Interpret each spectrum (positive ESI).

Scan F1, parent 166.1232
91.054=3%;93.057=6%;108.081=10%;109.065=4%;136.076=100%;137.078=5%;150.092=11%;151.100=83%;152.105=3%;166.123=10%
Ion formula C10H16NO+; adduct and structure open. May be an in-source fragment. Estimated probability 1.00. It comes off at 2.1 min.
Fragment ions: m/z 166.123 C10H16NO+ (precursor); m/z 151.100 C9H13NO+•; m/z 150.092 C9H12NO+ (CH4 lost); m/z 136.076 C8H10NO+ (C2H6 lost); m/z 108.081 C7H10N+ (C3H6O lost)

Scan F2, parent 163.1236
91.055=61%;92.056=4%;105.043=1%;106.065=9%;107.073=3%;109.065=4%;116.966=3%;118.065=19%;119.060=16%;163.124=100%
Likely formula C10H14N2 ([M+H]+, ion C10H15N2+). Class: Benzene and substituted derivatives. Estimated probability 0.98. It comes off at 2.1 min.
Ranked candidates for C10H14N2 [M+H]+: N,N-dimethyl-N'-(2-methylphenyl)methanimidamide, Cc1ccccc1N=CN(C)C (0.21); N,N-dimethyl-N'-(4-methylphenyl)methanimidamide, Cc1ccc(N=CN(C)C)cc1 (0.21); N,N-dimethyl-N'-(3-methylphenyl)methanimidamide, Cc1cccc(N=CN(C)C)c1 (0.04); not listed (0.54)
Fragment ions: m/z 163.124 C10H15N2+ (precursor); m/z 119.060 C7H7N2+ (C3H8 lost); m/z 118.065 C8H8N+ (C2H7N lost); m/z 106.065 C7H8N+ (C3H7N lost); m/z 91.055 C7H7+ (C3H8N2 lost)

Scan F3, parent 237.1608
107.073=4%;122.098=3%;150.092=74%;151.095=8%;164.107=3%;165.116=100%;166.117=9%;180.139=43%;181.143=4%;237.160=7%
Ion formula C13H21N2O2+; adduct and structure open. Class: Benzene and substituted derivatives. Estimated probability 0.99. It comes off at 2.2 min.
Ranked candidates for C13H20N2O2 [M+H]+: [3-(dimethylamino)-5-propan-2-ylphenyl] N-methylcarbamate, CNC(=O)Oc1cc(C(C)C)cc(N(C)C)c1 (0.06); CCc1cc(OC(=O)NC)cc(C)c1N(C)C (in silico) (0.04); [4-(dimethylamino)-2-propan-2-ylphenyl] N-methylcarbamate, CNC(=O)Oc1ccc(N(C)C)cc1C(C)C (0.03); not listed (0.87)
Fragment ions: m/z 237.160 C13H21N2O2+ (precursor); m/z 180.139 C11H18NO+ (C2H3NO lost); m/z 165.116 C10H15NO+•; m/z 150.092 C9H12NO+ (C4H9NO lost)

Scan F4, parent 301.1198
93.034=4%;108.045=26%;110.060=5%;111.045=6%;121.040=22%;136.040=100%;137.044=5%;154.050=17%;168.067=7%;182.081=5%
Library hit: Desmedipham; C16H16N2O4; [M+H]+; c1cccc(NC(=O)Oc2cccc(NC(=O)OCC)c2)c1. Compound class: Benzenoids / Benzene and substituted derivatives. It comes off at 2.8 min.
Fragment ions: m/z 182.081 C9H12NO3+ (*Oc1cccc(NC(=O)OCC)c1); m/z 168.067 C8H10NO3+; m/z 154.050 C7H8NO3+; m/z 136.040 C7H6NO2+ (*OC(=O)Nc1ccccc1); m/z 121.040 C6H5N2O+; m/z 111.045 C6H7O2+; m/z 110.060 C6H8NO+; m/z 108.045 C6H6NO+; m/z 93.034 C6H5O+

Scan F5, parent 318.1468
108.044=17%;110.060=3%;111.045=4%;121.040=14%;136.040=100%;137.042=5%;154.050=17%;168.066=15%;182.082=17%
[M+NH4]+ of Desmedipham (C16H16N2O4); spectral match. CCOC(=O)Nc1cccc(OC(=O)Nc2ccccc2)c1 Isomers are not excluded. Compound class: Benzenoids > Benzene and substituted derivatives. It comes off at 3.1 min.
Fragment ions: m/z 182.082 C9H12NO3+ (*Oc1cccc(NC(=O)OCC)c1); m/z 168.066 C8H10NO3+; m/z 154.050 C7H8NO3+; m/z 136.040 C7H6NO2+ (*OC(=O)Nc1ccccc1); m/z 121.040 C6H5N2O+; m/z 111.045 C6H7O2+; m/z 110.060 C6H8NO+; m/z 108.044 C6H6NO+

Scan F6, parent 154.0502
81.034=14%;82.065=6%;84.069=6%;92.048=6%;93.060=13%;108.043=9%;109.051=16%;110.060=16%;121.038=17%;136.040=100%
Likely formula C7H7NO3 ([M+H]+, ion C7H8NO3+). Estimated probability 0.90. It comes off at 3.2 min.
Fragment ions: m/z 136.040 C7H6NO2+ (H2O lost); m/z 110.060 C6H8NO+ (CO2 lost); m/z 82.065 C5H8N+ (C2O3 lost); m/z 81.034 C5H5O+ (C2H3NO2 lost)

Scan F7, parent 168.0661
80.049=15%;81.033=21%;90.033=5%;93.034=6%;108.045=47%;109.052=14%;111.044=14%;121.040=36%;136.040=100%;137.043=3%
Ion formula C8H10NO3+; adduct and structure open. Class: Benzene and substituted derivatives. Estimated probability 1.00. It comes off at 3.4 min.
Fragment ions: m/z 136.040 C7H6NO2+ (CH4O lost); m/z 111.044 C6H7O2+ (C2H3NO lost); m/z 109.052 C6H7NO+•; m/z 108.045 C6H6NO+ (C2H4O2 lost); m/z 93.034 C6H5O+ (C2H5NO2 lost); m/z 90.033 C6H4N+ (C2H6O3 lost); m/z 81.033 C5H5O+ (C3H5NO2 lost); m/z 80.049 C5H6N+ (C3H4O3 lost)

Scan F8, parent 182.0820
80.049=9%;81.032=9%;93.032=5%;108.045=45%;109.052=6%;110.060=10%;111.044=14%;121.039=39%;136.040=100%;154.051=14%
Ion formula C9H12NO3+; adduct and structure open. Class: Benzene and substituted derivatives. Estimated probability 1.00. It comes off at 3.4 min.
Fragment ions: m/z 154.051 C7H8NO3+ (C2H4 lost); m/z 136.040 C7H6NO2+ (C2H6O lost); m/z 111.044 C6H7O2+ (C3H5NO lost); m/z 110.060 C6H8NO+ (C3H4O2 lost); m/z 108.045 C6H6NO+ (C3H6O2 lost); m/z 80.049 C5H6N+

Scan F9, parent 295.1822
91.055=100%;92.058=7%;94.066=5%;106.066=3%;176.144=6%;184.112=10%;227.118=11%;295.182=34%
Likely formula C19H22N2O ([M+H]+, ion C19H23N2O+). Class: Benzene and substituted derivatives. Estimated probability 0.87. It comes off at 3.8 min.
Fragment ions: m/z 295.182 C19H23N2O+ (precursor); m/z 227.118 C14H15N2O+ (C5H8 lost); m/z 184.112 C13H14N+; m/z 176.144 C12H18N+; m/z 94.066 C6H8N+; m/z 91.055 C7H7+

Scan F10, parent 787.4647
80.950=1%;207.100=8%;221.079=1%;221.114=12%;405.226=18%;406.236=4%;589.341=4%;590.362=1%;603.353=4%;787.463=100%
Tentative: Dinactin (C42H68O12, [M+Na]+), CCC1CC2CCC(O2)C(C)C(=O)OC(C)CC2CCC(O2)C(C)C(=O)OC(CC)CC2CCC(O2)C(C)C(=O)OC(C)CC2CCC(O2)C(C)C(=O)O1, or a close isomer. Class: Macrolides and analogues. It comes off at 5.4 min.
Fragment ions: m/z 787.463 C42H68NaO12+ (precursor); m/z 589.341 C33H49O9+; m/z 221.114 C11H18NaO3+; m/z 207.100 C10H16NaO3+

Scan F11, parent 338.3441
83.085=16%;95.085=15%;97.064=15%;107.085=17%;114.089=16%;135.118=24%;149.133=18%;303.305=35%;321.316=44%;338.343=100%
Likely formula C22H43NO ([M+H]+, ion C22H44NO+). Class: Fatty Acyls. Estimated probability 0.96. It comes off at 5.4 min.
Fragment ions: m/z 338.343 C22H44NO+ (precursor); m/z 321.316 C22H41O+ (NH3 lost); m/z 303.305 C22H39+ (H2O + NH3 lost); m/z 149.133 C11H17+; m/z 135.118 C10H15+; m/z 107.085 C8H11+; m/z 97.064 C6H9O+; m/z 95.085 C7H11+; m/z 83.085 C6H11+

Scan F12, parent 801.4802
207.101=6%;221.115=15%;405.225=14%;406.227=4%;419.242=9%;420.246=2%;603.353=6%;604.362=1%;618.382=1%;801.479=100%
Putatively Trinactin (C43H70O12, [M+Na]+): CCC1CC2CCC(O2)C(C)C(=O)OC(CC)CC2CCC(O2)C(C)C(=O)OC(CC)CC2CCC(O2)C(C)C(=O)OC(C)CC2CCC(O2)C(C)C(=O)O1. Class: Phenylpropanoids and polyketides > Macrolides and analogues. It comes off at 5.5 min.
Fragment ions: m/z 801.479 C43H70NaO12+ (precursor); m/z 405.225 C21H34NaO6+; m/z 221.115 C11H18NaO3+; m/z 207.101 C10H16NaO3+

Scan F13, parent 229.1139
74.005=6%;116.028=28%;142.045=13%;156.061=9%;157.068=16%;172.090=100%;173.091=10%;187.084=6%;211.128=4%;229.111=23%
Tebuthiuron, C9H16N4OS, [M+H]+, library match (level 2). SMILES CNC(=O)N(C)c1nnc(C(C)(C)C)s1 No standard was run, so an isomer is possible. Belongs to Organoheterocyclic compounds > Azoles. It comes off at 5.7 min.
Fragment ions: m/z 229.111 C9H17N4OS+ (precursor); m/z 172.090 C7H14N3S+ (*N(C)c1nnc(C(C)(C)C)s1); m/z 116.028 C3H6N3S+; m/z 74.005 C2H4NS+

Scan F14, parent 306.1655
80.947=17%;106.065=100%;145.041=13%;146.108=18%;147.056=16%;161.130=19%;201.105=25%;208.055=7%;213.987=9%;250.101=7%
C16H23N3OS, seen as [M+H]+; assigned to buprofezin, CC(C)N1C(=O)N(c2ccccc2)CSC1=NC(C)(C)C. Class: Azolidines. Estimated probability 0.96. It comes off at 6.6 min.
Ranked candidates for C16H23N3OS [M+H]+: buprofezin, CC(C)N1C(=O)N(c2ccccc2)CSC1=NC(C)(C)C (0.96); not listed (0.04)
Fragment ions: m/z 250.101 C12H16N3OS+ (*N=C1SCN(c2ccccc2)C(=O)N1C(C)C); m/z 208.055 C9H10N3OS+ (C7H14 lost); m/z 201.105 C9H17N2OS+; m/z 147.056 C8H7N2O+; m/z 145.041 C8H5N2O+; m/z 106.065 C7H8N+

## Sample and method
Mass spectrometer: maXis
Method: LC-MS/MS, qTOF maXis II HD
Material: pesticide standard mix 9
Run type: standard
Dataset: Pesticide standards on the qTOF Maxis II HD in positive and negative ionisation mode. Collected for the EU project 3D-Plant2Cells
Tags: Standards, Pesticides
